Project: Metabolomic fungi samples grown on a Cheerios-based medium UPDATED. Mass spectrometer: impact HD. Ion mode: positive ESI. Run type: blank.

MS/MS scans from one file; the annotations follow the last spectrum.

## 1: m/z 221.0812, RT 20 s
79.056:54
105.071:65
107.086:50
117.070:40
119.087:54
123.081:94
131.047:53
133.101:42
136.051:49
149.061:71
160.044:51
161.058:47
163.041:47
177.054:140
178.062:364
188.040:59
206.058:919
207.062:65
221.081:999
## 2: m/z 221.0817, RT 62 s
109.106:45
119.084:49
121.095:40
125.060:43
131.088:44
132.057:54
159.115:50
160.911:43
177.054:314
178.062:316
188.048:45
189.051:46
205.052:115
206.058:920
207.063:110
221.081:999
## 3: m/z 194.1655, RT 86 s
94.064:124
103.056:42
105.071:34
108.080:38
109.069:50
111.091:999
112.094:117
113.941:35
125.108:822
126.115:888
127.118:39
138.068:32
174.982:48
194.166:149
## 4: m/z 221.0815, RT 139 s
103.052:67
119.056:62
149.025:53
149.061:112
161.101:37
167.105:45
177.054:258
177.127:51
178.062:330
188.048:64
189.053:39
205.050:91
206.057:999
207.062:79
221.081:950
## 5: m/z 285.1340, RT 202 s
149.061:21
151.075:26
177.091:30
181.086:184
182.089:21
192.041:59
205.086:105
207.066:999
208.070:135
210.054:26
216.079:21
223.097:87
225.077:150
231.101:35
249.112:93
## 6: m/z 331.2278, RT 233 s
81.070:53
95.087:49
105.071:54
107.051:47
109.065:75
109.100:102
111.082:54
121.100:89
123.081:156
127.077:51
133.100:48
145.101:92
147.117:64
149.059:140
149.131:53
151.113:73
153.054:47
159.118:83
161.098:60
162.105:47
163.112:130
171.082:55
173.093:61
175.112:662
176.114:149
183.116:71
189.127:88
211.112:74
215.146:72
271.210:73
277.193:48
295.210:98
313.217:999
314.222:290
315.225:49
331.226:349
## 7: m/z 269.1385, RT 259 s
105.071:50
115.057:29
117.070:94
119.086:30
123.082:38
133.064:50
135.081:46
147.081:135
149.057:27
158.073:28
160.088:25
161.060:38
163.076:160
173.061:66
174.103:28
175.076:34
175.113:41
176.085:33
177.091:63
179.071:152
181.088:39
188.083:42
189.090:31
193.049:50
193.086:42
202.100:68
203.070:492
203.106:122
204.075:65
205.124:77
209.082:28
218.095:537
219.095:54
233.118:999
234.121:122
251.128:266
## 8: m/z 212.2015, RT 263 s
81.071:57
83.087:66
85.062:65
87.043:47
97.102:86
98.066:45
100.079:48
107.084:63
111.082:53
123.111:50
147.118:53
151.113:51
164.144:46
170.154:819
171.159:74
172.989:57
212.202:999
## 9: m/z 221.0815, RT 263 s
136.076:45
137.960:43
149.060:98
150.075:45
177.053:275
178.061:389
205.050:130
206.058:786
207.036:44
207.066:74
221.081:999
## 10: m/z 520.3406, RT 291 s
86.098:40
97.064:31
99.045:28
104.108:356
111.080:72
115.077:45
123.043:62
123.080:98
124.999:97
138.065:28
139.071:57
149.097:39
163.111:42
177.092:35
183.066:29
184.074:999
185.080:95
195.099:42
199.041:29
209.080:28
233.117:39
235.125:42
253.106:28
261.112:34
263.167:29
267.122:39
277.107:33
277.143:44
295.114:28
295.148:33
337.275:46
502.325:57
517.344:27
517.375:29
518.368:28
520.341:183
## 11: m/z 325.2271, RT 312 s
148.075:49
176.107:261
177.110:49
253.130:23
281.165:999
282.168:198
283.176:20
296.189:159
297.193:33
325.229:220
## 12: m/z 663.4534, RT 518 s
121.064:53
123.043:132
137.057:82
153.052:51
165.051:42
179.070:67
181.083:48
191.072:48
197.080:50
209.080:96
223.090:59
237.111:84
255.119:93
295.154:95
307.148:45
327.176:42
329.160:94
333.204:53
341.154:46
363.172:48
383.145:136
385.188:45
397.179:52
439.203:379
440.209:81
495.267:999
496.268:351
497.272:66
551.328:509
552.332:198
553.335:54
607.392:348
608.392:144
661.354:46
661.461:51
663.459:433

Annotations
1 (221.0812): Ion formula C12H13O4+; adduct and structure open. Class: Benzopyrans. (p = 1.00).
Peaks:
  m/z 221.081 precursor
  m/z 206.058 C11H10O4+•
  m/z 178.062 C10H10O3+•
  m/z 177.054 C10H9O3+
  m/z 161.058 C10H9O2+
  m/z 133.101 C10H13+
  m/z 117.070 C9H9+
  m/z 107.086 C8H11+
2 (221.0817): Formula C12H12O4, ion [M+H]+. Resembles Eugenitin (COc1cc2oc(C)cc(=O)c2c(O)c1C) but not peak for peak; possibly an isomer.
Peaks:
  m/z 221.081 precursor
  m/z 206.058 C11H10O4+•
  m/z 178.062 C10H10O3+•
  m/z 177.054 C10H9O3+
3 (194.1655): Ion formula C11H20N3+; adduct and structure open.
Peaks:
  m/z 194.166 precursor
  m/z 125.108 C7H13N2+
  m/z 111.091 C6H11N2+
  m/z 94.064 C6H8N+
4 (221.0815): Formula C12H12O4, ion [M+H]+. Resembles Eugenitin (c1(C)c(OC)cc2oc(C)cc(=O)c2c1O) but not peak for peak; possibly an isomer. Belongs to Organoheterocyclic compounds > Benzopyrans.
Peaks:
  m/z 221.081 precursor
  m/z 206.057 C11H10O4+•
  m/z 205.050 C11H9O4+
  m/z 189.053 C11H9O3+
  m/z 178.062 C10H10O3+•
  m/z 177.054 C10H9O3+
5 (285.1340): C14H21O6+; most likely C14H20O6 as [M+H]+. No structure assigned. (p = 0.99).
Peaks:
  m/z 249.112 C14H17O4+
  m/z 225.077 C11H13O5+
  m/z 223.097 C12H15O4+
  m/z 207.066 C11H11O4+
  m/z 205.086 C12H13O3+
Structure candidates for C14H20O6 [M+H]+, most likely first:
  COc1cc(OC)c(C(=O)CC(C)O)c(O)c1CCO (in silico), p=13%
  not listed, p=87%
6 (331.2278): Ion formula C21H31O3+; adduct and structure open. Class: Steroids and steroid derivatives. (p = 1.00).
Peaks:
  m/z 331.226 precursor
  m/z 313.217 C21H29O2+
  m/z 277.193 C21H25+
  m/z 189.127 C13H17O+
  m/z 183.116 C14H15+
  m/z 175.112 C12H15O+
  m/z 163.112 C11H15O+
  m/z 159.118 C12H15+
  m/z 153.054 C8H9O3+
  m/z 151.113 C10H15O+
  m/z 149.131 C11H17+
  m/z 149.059 C9H9O2+
  m/z 147.117 C11H15+
  m/z 145.101 C11H13+
  m/z 133.100 C10H13+
  m/z 121.100 C9H13+
  m/z 109.100 C8H13+
  m/z 109.065 C7H9O+
  m/z 105.071 C8H9+
  m/z 81.070 C6H9+
7 (269.1385): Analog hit: Phomalone | CCCC(=O)c1c(OC)cc(O)c(CCO)c1O | [M+H]+ | delta +14.0157 | +CH2. So [M+H]+ of C14H20O5. Treat the relationship as a lead only.
Peaks:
  m/z 251.128 C14H19O4+
  m/z 233.118 C14H17O3+
  m/z 218.095 C13H14O3+•
  m/z 203.070 C12H11O3+
  m/z 193.086 C11H13O3+
  m/z 189.090 C12H13O2+
  m/z 179.071 C10H11O3+
  m/z 177.091 C11H13O2+
  m/z 173.061 C11H9O2+
  m/z 147.081 C10H11O+
  m/z 133.064 C9H9O+
  m/z 119.086 C9H11+
  m/z 117.070 C9H9+
  m/z 105.071 C8H9+
8 (212.2015): C13H26NO+; most likely C13H25NO as [M+H]+. No structure assigned. (p = 0.91).
Peaks:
  m/z 212.202 precursor
  m/z 170.154 C10H20NO+
  m/z 97.102 C7H13+
Structure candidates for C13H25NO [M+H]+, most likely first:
  N-Ethyl-4-menthane-3-carboxamide, CCNC(=O)C1CC(C)CCC1C(C)C, p=39%
  4,4,7,7-tetramethylazecan-2-one, CC1(C)CCCNC(=O)CC(C)(C)CC1, p=7%
  not listed, p=54%
9 (221.0815): Ion formula C12H13O4+; adduct and structure open. Class: Benzopyrans. (p = 1.00).
Peaks:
  m/z 221.081 precursor
  m/z 207.066 C11H11O4+
  m/z 206.058 C11H10O4+•
  m/z 205.050 C11H9O4+
  m/z 178.061 C10H10O3+•
  m/z 177.053 C10H9O3+
  m/z 149.060 C9H9O2+
10 (520.3406): Fragments are those of a lysophosphatidylcholine. Mass fits LPC 18:2, C26H50NO7P, as [M+H]+.
Peaks:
  m/z 520.341 precursor
  m/z 502.325 C26H49NO6P+
  m/z 337.275 C21H37O3+
  m/z 277.143 C16H21O4+
  m/z 185.080 C9H13O4+
  m/z 163.111 C11H15O+
  m/z 124.999 C2H6O4P+
  m/z 111.080 C7H11O+
  m/z 104.108 C5H14NO+
11 (325.2271): Ion formula C21H29N2O+; adduct and structure open. Class: Benzene and substituted derivatives. (p = 1.00).
Peaks:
  m/z 325.229 precursor
  m/z 296.189 C19H24N2O+•
  m/z 281.165 C18H21N2O+
  m/z 176.107 C11H14NO+
  m/z 148.075 C9H10NO+
12 (663.4534): [M+H]+ of C42H63O4P. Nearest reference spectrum Tris(2,4-di-tert-butylphenyl)phosphate, CC(C)(C)c1ccc(OP(=O)(Oc2ccc(C(C)(C)C)cc2C(C)(C)C)Oc2ccc(C(C)(C)C)cc2C(C)(C)C)c(C(C)(C)C)c1; the fit is partial, so an isomer is as likely.
Peaks:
  m/z 663.459 precursor
  m/z 607.392 C38H56O4P+
  m/z 551.328 C34H48O4P+
  m/z 495.267 C30H40O4P+
  m/z 439.203 C26H32O4P+
